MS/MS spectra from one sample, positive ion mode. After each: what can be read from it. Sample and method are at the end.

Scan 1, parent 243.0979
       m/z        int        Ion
    69.033         72   C4H5O+
    81.034         85   C5H5O+
    97.065         55   C6H9O+
    99.044        246  C5H7O2+
   117.055        428  C5H9O3+
   127.050       1000 C5H7N2O2+
   137.060         64  C8H9O2+
   140.016        130
   168.011         85
   184.142         65
   200.146         70
   201.148         67
   202.150        331
   243.097         59 C10H15N2O5+ precursor
Likely formula C10H14N2O5 ([M+H]+, ion C10H15N2O5+). Observed at 2.5 min.
Ranked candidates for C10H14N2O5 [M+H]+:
Thymidine, Cc1cn(C2CC(O)C(CO)O2)c(=O)[nH]c1=O 15%
CC=C1C(=O)NC(=O)N1C1CC(O)C(CO)O1 3%
something else 82%

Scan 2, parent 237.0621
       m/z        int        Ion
   181.036        205 C6H5N4O3+
   182.019         65 C6H4N3O4+
   207.051        285 C8H7N4O3+
   209.031       1000 C7H5N4O4+
   219.051        951 C9H7N4O3+
Likely formula C9H8N4O4 ([M+H]+, ion C9H9N4O4+). Likely class: Pteridines and derivatives. Observed at 2.5 min.

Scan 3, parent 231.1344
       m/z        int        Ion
    70.065         71   C4H8N+
    71.073         60
    84.081         50  C5H10N+
    97.089         33
   112.112         58  C7H14N+
   114.092         66 C6H12NO+
   126.091        368 C7H12NO+
   127.099         32
   128.107       1000 C7H14NO+
   140.107        135 C8H14NO+
   155.131        100
   191.013         37
   231.135         43 C10H19N2O4+ precursor
Likely formula C10H18N2O4 ([M+H]+, ion C10H19N2O4+). Observed at 2.5 min.

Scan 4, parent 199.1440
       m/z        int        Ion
    58.065         40
    85.065         42   C5H9O+
    97.065         46   C6H9O+
   100.076       1000 C5H10NO+
   106.992         54
   111.081         44  C7H11O+
   125.003         96
   135.080         57  C9H11O+
   139.075         69 C8H11O2+
   141.107        114
   153.091         34
   158.003         59
   176.013         47
   181.138        120
Ion formula C10H19N2O2+; adduct and structure open. Observed at 2.5 min.

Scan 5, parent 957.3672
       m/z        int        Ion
    84.045         48  C4H6NO+
    96.045         33
    98.060         35
   126.055        297 C6H8NO2+
   138.055        885 C7H8NO2+
   144.066        132 C6H10NO3+
   168.065        398 C8H10NO3+
   186.076        389 C8H12NO4+
   204.087       1000 C8H14NO5+
   222.097        133 C8H16NO6+
   276.108        140 C11H18NO7+
   479.187        153
Ion formula C38H61N4O24+; adduct and structure open. Likely class: Organooxygen compounds. Observed at 2.6 min.
Ranked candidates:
CC(=O)NC1C(OC2C(CO)OC(OC3C(CO)OC(OC4C5COC(O5)C(NC(C)=O)C4OC(C)C(=O)O)C(NC(C)=O)C3O)C(NC(C)=O)C2OC(C)C(=O)O)OC(CO)C(O)C1O as [M+H]+ 27%
opyranose, CC(=O)NC1C(OC2C(CO)OC(OC3C(CO)OC(OC4C(CO)OC(O)C(NC(C)=O)C4OC(C)C(=O)O)C(NC(C)=O)C3O)C(NC(C)=O)C2OC(C)C(=O)O)OC(CO)C(O)C1O as [M+H-H2O]+ 11%
CC(=O)NC1C(O)OC(CO)C(OC2OC(CO)C(OC3OC(CO)C(OC4OC(CO)C(O)C(OC(C)C(=O)O)C4NC(C)=O)C(O)C3NC(C)=O)C(OC(C)C(=O)O)C2NC(C)=O)C1O as [M+H-H2O]+ 8%
something else 54%

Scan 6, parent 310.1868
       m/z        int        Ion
    57.034        103   C3H5O+
    58.065         68
    59.049         53   C3H7O+
    74.097         47
    85.029        198  C4H5O2+
    87.044         63  C4H7O2+
    97.065        212   C6H9O+
   101.060         50  C5H9O2+
   113.060         69  C6H9O2+
   115.076       1000 C6H11O2+
   161.081         69 C7H13O4+
   252.111         55
   269.102         50
   292.120         83
Likely formula C13H24O7 ([M+NH4]+, ion C13H28NO7+). Observed at 2.7 min.
Ranked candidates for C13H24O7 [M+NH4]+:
COC1CC(OC2C(O)CC(O)OC2C)OC(C)C1O 8%
COC1C(O)C(C)OC(OC2CCC(O)C(C)O2)C1O (in silico) 6%
COC1OC(C)C(O)C(OC2CCC(O)C(C)O2)C1O 5%
COC1C(O)OC(C)C(O)C1OC1CCC(O)C(C)O1 (in silico) 3%
something else 78%

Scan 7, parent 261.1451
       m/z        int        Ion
    62.060        829  C2H8NO+
    72.081        975  C4H10N+
   101.024        142  C4H5O3+
   154.086         85 C8H12NO2+
   172.097       1000 C8H14NO3+
   200.092        312 C9H14NO4+
   243.134         38
Likely formula C11H20N2O5 ([M+H]+, ion C11H21N2O5+). Observed at 2.7 min.

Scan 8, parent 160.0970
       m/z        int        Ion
    72.044         55  C3H6NO+
    98.097        669  C6H12N+
   113.964         94
   114.092        663 C6H12NO+
   131.974         45
   142.086       1000 C7H12NO2+
   160.097        182 C7H14NO3+ precursor
Likely formula C7H13NO3 ([M+H]+, ion C7H14NO3+). Observed at 2.7 min.
Ranked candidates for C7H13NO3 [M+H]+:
7-amino-3-oxoheptanoic acid, NCCCCC(=O)CC(=O)O 10%
something else 90%

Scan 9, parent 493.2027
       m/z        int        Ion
    84.045         47  C4H6NO+
    96.045         32
    98.060         48  C5H8NO+
   126.055        271 C6H8NO2+
   138.055       1000 C7H8NO2+
   144.066        219 C6H10NO3+
   168.065        386 C8H10NO3+
   186.076        391 C8H12NO4+
   204.087        657 C8H14NO5+
   290.124         34
Likely formula C20H32N2O12 ([M+H]+, ion C20H33N2O12+). Likely class: Organooxygen compounds. Observed at 2.8 min.

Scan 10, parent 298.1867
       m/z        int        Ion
    87.044        716  C4H7O2+
    89.060        294  C4H9O2+
   103.039        466  C4H7O3+
   121.086        182 C5H13O3+
   131.070        214 C6H11O3+
   133.086        316 C6H13O3+
   147.065        101 C6H11O4+
   151.097         40
   175.097        108
   207.123        374 C9H19O5+
   235.118        240 C10H19O6+
   253.128       1000 C10H21O7+
   263.150         40
   298.188        171 C12H28NO7+ precursor
Likely formula C12H24O7 ([M+NH4]+, ion C12H28NO7+). Likely class: Carboxylic acids and derivatives. Observed at 2.8 min.
Ranked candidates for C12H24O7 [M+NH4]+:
CCOC(=O)COCCOCCOCCOCCO 48%
something else 52%

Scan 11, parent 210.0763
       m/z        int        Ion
    89.060        109  C4H9O2+
    90.063         81
   122.060        109  C7H8NO+
   136.076        103 C8H10NO+
   138.091         61 C8H12NO+
   140.070        141 C7H10NO2+
   150.055         49 C8H8NO2+
   154.086         57 C8H12NO2+
   164.070        180 C9H10NO2+
   166.086         51 C9H12NO2+
   182.081        551 C9H12NO3+
   192.065        465 C10H10NO3+
   192.101         53
   210.076       1000 C10H12NO4+ precursor
Ion formula C10H12NO4+; adduct and structure open. Observed at 2.8 min.

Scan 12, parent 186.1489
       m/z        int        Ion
    81.070         25    C6H9+
    95.086         15
   123.081         40  C8H11O+
   123.117        379   C9H15+
   126.055         29
   126.091         29 C7H12NO+
   138.055         17
   140.143         77  C9H18N+
   144.102         19 C7H14NO2+
   151.075         76
   168.101         58
   168.138        275 C10H18NO+
   186.149       1000 C10H20NO2+ precursor
Likely formula C10H19NO2 ([M+H]+, ion C10H20NO2+). Observed at 2.9 min.

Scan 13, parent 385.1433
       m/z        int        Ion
    70.065        185   C4H8N+
    88.040        808 C3H6NO2+
   116.071        105 C5H10NO2+
   136.076        163 C8H10NO+
   149.027         40 C5H9O3S+
   178.086        119 C10H12NO2+
   180.069       1000 C6H14NO3S+
Likely formula C17H24N2O6S ([M+H]+, ion C17H25N2O6S+). Likely class: Carboxylic acids and derivatives. Observed at 3.0 min.
Ranked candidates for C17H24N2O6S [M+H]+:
CC(=O)NC(Cc1ccc(O)cc1)C(=O)N(C)C(CC[S+](C)[O-])C(=O)O (in silico) 10%
something else 90%

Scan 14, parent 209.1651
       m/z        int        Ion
    55.054        128    C4H7+
    59.049         42   C3H7O+
    82.065        107   C5H8N+
    83.086        217   C6H11+
    84.081         32
    84.960         39
    89.060         30
   100.112        867  C6H14N+
   103.076         44
   110.060        137  C6H8NO+
   127.087        109 C6H11N2O+
   139.086        249 C7H11N2O+
   149.096         42 C10H13O+
   209.165       1000 C12H21N2O+ precursor
Ion formula C12H21N2O+; adduct and structure open. Observed at 3.0 min.

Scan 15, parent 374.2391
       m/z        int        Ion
    59.049        167   C3H7O+
    74.096        344
    87.044        723  C4H7O2+
    89.060       1000  C4H9O2+
   103.076        162 C5H11O2+
   121.086        258 C5H13O3+
   131.070        474 C6H11O3+
   133.086        592 C6H13O3+
   175.096        175 C8H15O4+
   177.112        169 C8H17O4+
   195.123        215 C8H19O5+
   207.123        469
   239.149        263 C10H23O6+
   251.149        146
Ion formula C15H36NO9+; adduct and structure open. Likely class: Organooxygen compounds. Observed at 3.1 min.

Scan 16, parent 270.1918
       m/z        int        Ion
    59.049        787   C3H7O+
    89.060        706  C4H9O2+
   103.076       1000 C5H11O2+
   133.086        482 C6H13O3+
   147.102        280 C7H15O3+
   177.112         83 C8H17O4+
   209.139         32
   253.165        883 C11H25O6+
2,5,8,11,14-Pentaoxahexadecan-16-ol, COCCOCCOCCOCCOCCO; C11H24O6, [M+NH4]+. No standard was run. Likely class: Organooxygen compounds. Observed at 3.1 min.
Ranked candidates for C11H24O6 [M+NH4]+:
2,5,8,11,14-Pentaoxahexadecan-16-ol, COCCOCCOCCOCCOCCO 94%
something else 6%

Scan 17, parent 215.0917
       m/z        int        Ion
    81.070        876    C6H9+
    97.065        183   C6H9O+
   107.086        119   C8H11+
   109.065       1000   C7H9O+
   115.076         91 C6H11O2+
   123.080        140  C8H11O+
   127.075         87 C7H11O2+
   137.060        268  C8H9O2+
   151.075        185 C9H11O2+
   155.070        248 C8H11O3+
   169.086        308 C9H13O3+
   179.070        390 C10H11O3+
   197.080        203 C10H13O4+
   215.092        163 C10H15O5+ precursor
Likely formula C10H14O5 ([M+H]+, ion C10H15O5+). Observed at 3.2 min.

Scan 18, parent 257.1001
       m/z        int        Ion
    93.070         93    C7H9+
    95.086        299   C7H11+
    97.065        148   C6H9O+
    99.044        129  C5H7O2+
   101.060         87  C5H9O2+
   109.065        112   C7H9O+
   111.081        129  C7H11O+
   117.055        115  C5H9O3+
   123.081        107  C8H11O+
   133.101         82
   137.096         89  C9H13O+
   161.096         88
   179.107         92
   257.100       1000 C10H18NaO6+ precursor
Likely formula C10H18O6 ([M+Na]+, ion C10H18NaO6+). This ion alone may not settle the call. Observed at 3.2 min.

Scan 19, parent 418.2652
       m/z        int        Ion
    59.049        195   C3H7O+
    74.096        218
    87.044        761  C4H7O2+
    89.060        950  C4H9O2+
   103.039       1000  C4H7O3+
   103.076        259 C5H11O2+
   104.042        251
   105.043        250
   121.086        190 C5H13O3+
   130.159        268
   131.070        405 C6H11O3+
   133.086        611 C6H13O3+
   195.123        238 C8H19O5+
   207.122        237 C9H19O5+
Ion formula C17H40NO10+; adduct and structure open. Observed at 3.3 min.

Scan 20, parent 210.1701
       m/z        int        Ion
    57.034         72   C3H5O+
    59.049       1000   C3H7O+
    87.044         35
   109.065         94   C7H9O+
   117.091        288 C6H13O2+
   192.100         33
   193.143        125 C9H21O4+
Likely formula C9H20O4 ([M+NH4]+, ion C9H24NO4+). Likely class: Organooxygen compounds. Observed at 3.3 min.
Ranked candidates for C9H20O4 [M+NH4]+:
1-[2-(2-hydroxypropoxy)propoxy]propan-2-ol, CC(O)COCC(C)OCC(C)O 14%
3-[3-(3-hydroxypropoxy)propoxy]propan-1-ol, OCCCOCCCOCCCO 12%
2-[2-(2-hydroxypropoxy)propoxy]propan-1-ol, CC(O)COC(C)COC(C)CO 7%
something else 67%

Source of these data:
Organism listed for the study: Cyanobacteria
MS platform: Q Exactive
Study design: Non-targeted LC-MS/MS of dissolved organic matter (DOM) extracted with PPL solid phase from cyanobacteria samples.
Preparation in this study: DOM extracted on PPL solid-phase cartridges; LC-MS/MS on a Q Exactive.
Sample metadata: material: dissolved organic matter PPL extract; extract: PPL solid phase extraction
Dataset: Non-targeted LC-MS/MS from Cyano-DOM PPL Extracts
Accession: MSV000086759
